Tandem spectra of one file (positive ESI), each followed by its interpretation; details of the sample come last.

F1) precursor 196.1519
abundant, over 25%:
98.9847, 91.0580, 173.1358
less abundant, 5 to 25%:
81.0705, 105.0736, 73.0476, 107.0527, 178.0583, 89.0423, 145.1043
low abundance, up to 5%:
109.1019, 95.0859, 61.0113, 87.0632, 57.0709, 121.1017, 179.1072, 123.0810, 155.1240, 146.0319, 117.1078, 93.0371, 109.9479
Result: Unassigned. Observed at 17.0 min.

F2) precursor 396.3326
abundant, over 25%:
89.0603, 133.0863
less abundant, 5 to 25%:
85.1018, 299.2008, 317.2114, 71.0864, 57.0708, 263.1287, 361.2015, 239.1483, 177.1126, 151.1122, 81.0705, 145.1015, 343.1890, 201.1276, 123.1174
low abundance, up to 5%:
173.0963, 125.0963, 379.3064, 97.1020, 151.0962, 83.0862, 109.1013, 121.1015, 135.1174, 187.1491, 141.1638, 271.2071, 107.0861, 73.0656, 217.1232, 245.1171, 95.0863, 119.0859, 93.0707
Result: C20H46NO6+; most likely C20H42O6 as [M+NH4]+. No structure assigned. Likely class: Organooxygen compounds. Estimated probability 0.92. Observed at 17.5 min.
Candidates for C20H42O6 [M+NH4]+, with the chance of each: 2-[2-[2-[2-(2-decoxyethoxy)ethoxy]ethoxy]ethoxy]ethanol, CCCCCCCCCCOCCOCCOCCOCCOCCO 52%; CCCCC(C)CCCCOCCOCCOCCOCCOCCO 6%; CCCCCCC(C)CCOCCOCCOCCOCCOCCO 5%; CC(C)CCCCCCCOCCOCCOCCOCCOCCO 4%; CCCCCC(C)CCCOCCOCCOCCOCCOCCO 4%; something else 29%
Assigned peaks: 177.1126 C8H17O4+; 151.1122 C10H15O+; 145.1015 C11H13+; 133.0863 C6H13O3+; 123.1174 C9H15+; 89.0603 C4H9O2+; 85.1018 C6H13+; 81.0705 C6H9+; 71.0864 C5H11+; 57.0708 C4H9+

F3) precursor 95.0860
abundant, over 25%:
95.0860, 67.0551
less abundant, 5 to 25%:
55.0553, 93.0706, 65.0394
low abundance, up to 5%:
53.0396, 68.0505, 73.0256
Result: Composition C7H11+; not identified further. Estimated probability 1.00. Observed at 17.5 min.
Assigned peaks: 95.0860 C7H11+ precursor; 67.0551 C5H7+ (C2H4 lost); 65.0394 C5H5+ (C2H6 lost); 55.0553 C4H7+ (C3H4 lost); 53.0396 C4H5+ (C3H6 lost)

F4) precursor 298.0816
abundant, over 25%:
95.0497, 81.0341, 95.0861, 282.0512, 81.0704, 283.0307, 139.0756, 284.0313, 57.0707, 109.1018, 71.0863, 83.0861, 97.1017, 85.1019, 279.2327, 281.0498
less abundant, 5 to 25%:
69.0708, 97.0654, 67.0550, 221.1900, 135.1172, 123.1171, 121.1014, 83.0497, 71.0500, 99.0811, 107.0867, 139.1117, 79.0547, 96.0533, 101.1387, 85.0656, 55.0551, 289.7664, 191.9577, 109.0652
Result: C12H16ClF3NO2+ fits the precursor and fragments; [M+H]+ of C12H15ClF3NO2. Structure not assigned. Observed at 17.7 min.
Assigned peaks: 282.0512 C11H12ClF3NO2+ (CH4 lost); 139.1117 C9H15O+; 139.0756 C8H11O2+; 135.1172 C10H15+; 123.1171 C9H15+; 121.1014 C9H13+; 109.1018 C8H13+; 109.0652 C7H9O+; 99.0811 C6H11O+; 97.1017 C7H13+; 97.0654 C6H9O+; 95.0861 C7H11+; 85.1019 C6H13+; 85.0656 C5H9O+; 83.0861 C6H11+; 83.0497 C5H7O+; 81.0704 C6H9+; 71.0863 C5H11+; 71.0500 C4H7O+; 69.0708 C5H9+; 67.0550 C5H7+; 57.0707 C4H9+; 55.0551 C4H7+

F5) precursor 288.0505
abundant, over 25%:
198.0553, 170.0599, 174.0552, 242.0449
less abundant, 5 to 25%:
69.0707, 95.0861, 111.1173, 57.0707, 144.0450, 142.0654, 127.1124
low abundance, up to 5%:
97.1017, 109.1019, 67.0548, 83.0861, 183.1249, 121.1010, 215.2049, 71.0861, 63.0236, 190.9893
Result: C14H10NO6+; most likely C14H9NO6 as [M+H]+. No structure assigned. Estimated probability 0.74. Observed at 17.7 min.
Assigned peaks: 242.0449 C13H8NO4+ (CH2O2 lost); 198.0553 C12H8NO2+ (C2H2O4 lost); 174.0552 C10H8NO2+; 170.0599 C11H8NO+; 144.0450 C9H6NO+; 142.0654 C10H8N+

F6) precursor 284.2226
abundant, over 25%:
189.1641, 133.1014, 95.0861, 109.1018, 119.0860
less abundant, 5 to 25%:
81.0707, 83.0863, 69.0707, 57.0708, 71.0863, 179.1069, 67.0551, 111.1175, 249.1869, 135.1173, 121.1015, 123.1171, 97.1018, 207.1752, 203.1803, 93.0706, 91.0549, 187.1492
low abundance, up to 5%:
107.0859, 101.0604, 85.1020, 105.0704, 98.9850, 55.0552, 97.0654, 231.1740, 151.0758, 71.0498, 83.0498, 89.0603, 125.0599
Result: C16H30NO3+; most likely C16H26O3 as [M+NH4]+. No structure assigned. Estimated probability 0.97. Observed at 17.8 min.
Assigned peaks: 249.1869 C16H25O2+ (H2O + NH3 lost); 207.1752 C14H23O+ (C2H7NO2 lost); 203.1803 C15H23+ (CH7NO3 lost); 189.1641 C14H21+ (C2H9NO3 lost); 187.1492 C14H19+ (C2H11NO3 lost); 135.1173 C10H15+; 133.1014 C10H13+; 123.1171 C9H15+; 121.1015 C9H13+; 119.0860 C9H11+; 111.1175 C8H15+; 109.1018 C8H13+; 107.0859 C8H11+; 105.0704 C8H9+; 101.0604 C5H9O2+; 97.1018 C7H13+; 95.0861 C7H11+; 93.0706 C7H9+; 91.0549 C7H7+; 85.1020 C6H13+; 83.0863 C6H11+; 81.0707 C6H9+; 71.0863 C5H11+; 69.0707 C5H9+; 67.0551 C5H7+; 57.0708 C4H9+

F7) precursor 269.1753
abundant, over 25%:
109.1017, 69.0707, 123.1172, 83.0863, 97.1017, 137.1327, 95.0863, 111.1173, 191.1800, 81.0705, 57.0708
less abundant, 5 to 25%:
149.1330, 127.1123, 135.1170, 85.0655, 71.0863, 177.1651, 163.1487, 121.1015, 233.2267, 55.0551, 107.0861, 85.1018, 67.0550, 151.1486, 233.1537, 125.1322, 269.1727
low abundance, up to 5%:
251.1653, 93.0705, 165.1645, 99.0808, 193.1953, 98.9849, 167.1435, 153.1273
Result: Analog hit: 3-methylidene-4-[(E)-3-methyl-4-(4-methyl-5-oxooxolan-2-yl)but-2-enyl]oxolan-2-one | C=C1C(=O)OCC1CC=C(C)CC1CC(C)C(=O)O1 | [M+H]+ | delta +4.0313 | +H4. 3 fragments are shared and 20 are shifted. That gives C15H24O4 ([M+H]+). The link is tentative. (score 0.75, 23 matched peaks). Observed at 18.2 min.
Assigned peaks: 269.1727 C15H25O4+ precursor; 177.1651 C13H21+ (C2H4O4 lost); 151.1486 C11H19+; 149.1330 C11H17+; 137.1327 C10H17+; 135.1170 C10H15+; 127.1123 C8H15O+; 125.1322 C9H17+; 123.1172 C9H15+; 121.1015 C9H13+; 111.1173 C8H15+; 109.1017 C8H13+; 107.0861 C8H11+; 99.0808 C6H11O+; 97.1017 C7H13+; 95.0863 C7H11+; 93.0705 C7H9+; 85.1018 C6H13+; 83.0863 C6H11+; 81.0705 C6H9+; 71.0863 C5H11+; 69.0707 C5H9+; 67.0550 C5H7+; 57.0708 C4H9+; 55.0551 C4H7+

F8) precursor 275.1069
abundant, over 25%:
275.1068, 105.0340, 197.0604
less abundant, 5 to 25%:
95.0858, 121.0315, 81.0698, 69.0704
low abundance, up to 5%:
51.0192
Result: C19H15O2+; most likely C19H14O2 as [M+H]+. No structure assigned. Likely class: Benzene and substituted derivatives. Estimated probability 0.97. Observed at 18.3 min.
Candidates for C19H14O2 [M+H]+, with the chance of each: 4-Phenoxybenzophenone, O=C(c1ccccc1)c1ccc(Oc2ccccc2)cc1 19%; [4-(4-hydroxyphenyl)phenyl]-phenylmethanone, O=C(c1ccccc1)c1ccc(-c2ccc(O)cc2)cc1 11%; something else 70%
Assigned peaks: 275.1068 C19H15O2+ precursor; 197.0604 C13H9O2+ (C6H6 lost); 105.0340 C7H5O+

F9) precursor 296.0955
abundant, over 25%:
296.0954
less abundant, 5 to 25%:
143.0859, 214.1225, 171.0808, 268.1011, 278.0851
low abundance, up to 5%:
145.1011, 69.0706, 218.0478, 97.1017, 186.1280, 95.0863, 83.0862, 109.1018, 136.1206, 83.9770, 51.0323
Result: Tentative composition C14H18NO4S+. Estimated probability 0.70. Observed at 19.3 min.
Assigned peaks: 296.0954 C14H18NO4S+ precursor; 278.0851 C14H16NO3S+ (H2O lost); 268.1011 C13H18NO3S+ (CO lost); 214.1225 C14H16NO+ (H2O3S lost); 186.1280 C13H16N+; 171.0808 C12H11O+; 145.1011 C11H13+; 143.0859 C11H11+; 109.1018 C8H13+; 97.1017 C7H13+; 95.0863 C7H11+; 83.0862 C6H11+; 69.0706 C5H9+

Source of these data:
Organism or sample type: Mus musculus
MS platform: Q-Exactive
Study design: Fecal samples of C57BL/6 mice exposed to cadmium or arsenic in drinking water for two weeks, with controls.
This injection: strain: C57BL/6; method: nanoLC Q-Exactive positive DDA; medium: drinking water; time: 2 weeks exposure; material: feces
Dataset: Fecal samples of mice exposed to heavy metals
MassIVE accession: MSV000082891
